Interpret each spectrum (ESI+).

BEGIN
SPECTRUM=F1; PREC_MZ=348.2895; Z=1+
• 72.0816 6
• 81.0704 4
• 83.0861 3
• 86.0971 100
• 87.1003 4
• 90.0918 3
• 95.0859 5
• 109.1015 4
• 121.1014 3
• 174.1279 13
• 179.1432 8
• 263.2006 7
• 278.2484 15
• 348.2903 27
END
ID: Tentative composition C22H38NO2+. Confidence 0.85. RT = 5.5 min.
Annotated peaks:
- 348.2903: C22H38NO2+ precursor
- 278.2484: C18H32NO+ loss of C4H6O
- 263.2006: C17H27O2+ loss of C5H11N
- 179.1432: C12H19O+
- 174.1279: C12H16N+
- 109.1015: C8H13+
- 95.0859: C7H11+
- 86.0971: C5H12N+
- 72.0816: C4H10N+

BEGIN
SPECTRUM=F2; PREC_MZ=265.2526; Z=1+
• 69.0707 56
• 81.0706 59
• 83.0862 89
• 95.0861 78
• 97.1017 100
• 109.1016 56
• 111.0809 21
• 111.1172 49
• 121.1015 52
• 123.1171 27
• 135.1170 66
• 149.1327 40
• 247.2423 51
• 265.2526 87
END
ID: The ion is C18H33O+. Class: Fatty Acyls. Confidence 1.00. RT = 5.5 min.
Annotated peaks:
- 265.2526: C18H33O+ precursor
- 247.2423: C18H31+ loss of H2O
- 149.1327: C11H17+
- 135.1170: C10H15+
- 123.1171: C9H15+
- 121.1015: C9H13+
- 111.1172: C8H15+
- 111.0809: C7H11O+
- 109.1016: C8H13+
- 97.1017: C7H13+
- 95.0861: C7H11+
- 83.0862: C6H11+
- 81.0706: C6H9+
- 69.0707: C5H9+

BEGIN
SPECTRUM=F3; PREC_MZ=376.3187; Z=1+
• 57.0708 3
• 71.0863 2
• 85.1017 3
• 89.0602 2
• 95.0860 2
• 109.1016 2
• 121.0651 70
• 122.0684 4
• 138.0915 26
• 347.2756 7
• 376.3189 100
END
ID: The ion is C22H43NNaO2+. Another ion of the same compound would help confirm this. Confidence 0.98. RT = 5.5 min.
Annotated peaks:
- 376.3189: C22H43NNaO2+ precursor
- 138.0915: C8H12NO+
- 121.0651: C8H9O+
- 85.1017: C6H13+
- 57.0708: C4H9+

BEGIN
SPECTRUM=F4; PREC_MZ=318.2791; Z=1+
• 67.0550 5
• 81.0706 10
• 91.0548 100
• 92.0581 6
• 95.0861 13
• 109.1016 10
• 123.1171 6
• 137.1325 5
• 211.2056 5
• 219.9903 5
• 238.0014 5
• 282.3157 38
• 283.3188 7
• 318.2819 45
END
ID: The ion is C21H36NO+. Confidence 0.99. RT = 5.5 min.
Annotated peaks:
- 318.2819: C21H36NO+ precursor
- 211.2056: C14H27O+
- 137.1325: C10H17+
- 123.1171: C9H15+
- 109.1016: C8H13+
- 95.0861: C7H11+
- 91.0548: C7H7+
- 81.0706: C6H9+
- 67.0550: C5H7+

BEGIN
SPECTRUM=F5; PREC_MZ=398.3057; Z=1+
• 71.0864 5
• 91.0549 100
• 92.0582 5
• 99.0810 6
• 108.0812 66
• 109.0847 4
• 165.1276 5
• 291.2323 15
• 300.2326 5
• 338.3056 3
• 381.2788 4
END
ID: Level 3: related to FA 18:2 amide of benzylamine, with +CO (+27.9949 Da). 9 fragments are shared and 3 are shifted. That gives C26H39NO2 ([M+H]+). The scaffold is a hypothesis. RT = 5.5 min.
Annotated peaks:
- 300.2326: C20H30NO+ loss of C6H10O
- 291.2323: C19H31O2+
- 165.1276: C11H17O+
- 108.0812: C7H10N+
- 91.0549: C7H7+

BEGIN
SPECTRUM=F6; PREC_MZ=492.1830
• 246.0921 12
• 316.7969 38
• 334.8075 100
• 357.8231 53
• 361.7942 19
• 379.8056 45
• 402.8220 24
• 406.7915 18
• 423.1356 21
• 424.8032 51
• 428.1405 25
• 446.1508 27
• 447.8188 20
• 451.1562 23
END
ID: Not annotated. RT = 5.6 min

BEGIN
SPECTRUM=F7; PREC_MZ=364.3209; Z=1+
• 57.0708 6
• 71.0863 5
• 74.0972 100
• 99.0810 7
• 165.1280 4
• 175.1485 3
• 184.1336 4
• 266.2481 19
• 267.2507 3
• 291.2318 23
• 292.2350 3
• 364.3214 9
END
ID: Likely formula C23H41NO2 ([M+H]+, ion C23H42NO2+). Class: Fatty Acyls. Confidence 0.92. RT = 5.6 min.
Annotated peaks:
- 364.3214: C23H42NO2+ precursor
- 291.2318: C19H31O2+ loss of C4H11N
- 266.2481: C17H32NO+ loss of C6H10O
- 99.0810: C6H11O+
- 74.0972: C4H12N+
- 71.0863: C5H11+
- 57.0708: C4H9+

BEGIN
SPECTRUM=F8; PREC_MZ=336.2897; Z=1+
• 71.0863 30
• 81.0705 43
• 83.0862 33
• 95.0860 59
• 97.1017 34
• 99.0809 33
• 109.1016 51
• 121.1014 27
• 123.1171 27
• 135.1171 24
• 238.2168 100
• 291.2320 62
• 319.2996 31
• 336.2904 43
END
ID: The ion is C21H38NO2+. Confidence 0.91. RT = 5.6 min.
Annotated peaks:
- 336.2904: C21H38NO2+ precursor
- 291.2320: C19H31O2+ loss of C2H7N
- 238.2168: C15H28NO+ loss of C6H10O
- 135.1171: C10H15+
- 123.1171: C9H15+
- 121.1014: C9H13+
- 109.1016: C8H13+
- 99.0809: C6H11O+
- 97.1017: C7H13+
- 95.0860: C7H11+
- 83.0862: C6H11+
- 81.0705: C6H9+
- 71.0863: C5H11+

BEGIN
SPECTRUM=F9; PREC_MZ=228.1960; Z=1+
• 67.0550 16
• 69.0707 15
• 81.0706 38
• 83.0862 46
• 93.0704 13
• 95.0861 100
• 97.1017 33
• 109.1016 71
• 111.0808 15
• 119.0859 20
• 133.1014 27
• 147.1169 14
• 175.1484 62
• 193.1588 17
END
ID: The ion is C13H26NO2+. Class: Fatty Acyls. Confidence 1.00. RT = 5.6 min.
Annotated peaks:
- 193.1588: C13H21O+ loss of H2O + NH3
- 175.1484: C13H19+ loss of 2 H2O + NH3
- 147.1169: C11H15+ loss of C2H11NO2
- 133.1014: C10H13+ loss of C3H13NO2
- 119.0859: C9H11+
- 111.0808: C7H11O+
- 109.1016: C8H13+
- 97.1017: C7H13+
- 95.0861: C7H11+
- 93.0704: C7H9+
- 83.0862: C6H11+
- 81.0706: C6H9+
- 69.0707: C5H9+
- 67.0550: C5H7+

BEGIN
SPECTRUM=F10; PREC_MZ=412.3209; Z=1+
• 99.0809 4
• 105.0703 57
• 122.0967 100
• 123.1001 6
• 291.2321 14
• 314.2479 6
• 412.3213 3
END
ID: The ion is C27H42NO2+. Confidence 0.93. RT = 5.6 min.
Annotated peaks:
- 412.3213: C27H42NO2+ precursor
- 314.2479: C21H32NO+ loss of C6H10O
- 291.2321: C19H31O2+
- 122.0967: C8H12N+
- 105.0703: C8H9+
- 99.0809: C6H11O+

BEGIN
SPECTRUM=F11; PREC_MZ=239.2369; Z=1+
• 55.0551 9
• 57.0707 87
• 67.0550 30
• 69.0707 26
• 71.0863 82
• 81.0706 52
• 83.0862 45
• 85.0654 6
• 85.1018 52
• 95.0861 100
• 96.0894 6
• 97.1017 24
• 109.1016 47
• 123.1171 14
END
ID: The ion is C16H31O+. Confidence 1.00. RT = 5.7 min.
Annotated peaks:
- 123.1171: C9H15+
- 109.1016: C8H13+
- 97.1017: C7H13+
- 95.0861: C7H11+
- 85.1018: C6H13+
- 85.0654: C5H9O+
- 83.0862: C6H11+
- 81.0706: C6H9+
- 71.0863: C5H11+
- 69.0707: C5H9+
- 67.0550: C5H7+
- 57.0707: C4H9+
- 55.0551: C4H7+

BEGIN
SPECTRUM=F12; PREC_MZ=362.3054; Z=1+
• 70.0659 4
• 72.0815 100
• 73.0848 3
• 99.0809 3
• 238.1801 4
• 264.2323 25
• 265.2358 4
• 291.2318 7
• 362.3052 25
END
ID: The ion is C23H40NO2+. Confidence 0.99. RT = 5.7 min.
Annotated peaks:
- 362.3052: C23H40NO2+ precursor
- 291.2318: C19H31O2+ loss of C4H9N
- 264.2323: C17H30NO+ loss of C6H10O
- 72.0815: C4H10N+

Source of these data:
Species: Mus musculus
MS platform: Q Exactive Plus
Study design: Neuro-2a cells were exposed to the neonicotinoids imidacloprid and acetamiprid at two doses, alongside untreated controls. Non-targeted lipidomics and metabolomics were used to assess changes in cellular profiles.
Material: cells
Treatment: acetamiprid
Strain: Neuro-2a
Data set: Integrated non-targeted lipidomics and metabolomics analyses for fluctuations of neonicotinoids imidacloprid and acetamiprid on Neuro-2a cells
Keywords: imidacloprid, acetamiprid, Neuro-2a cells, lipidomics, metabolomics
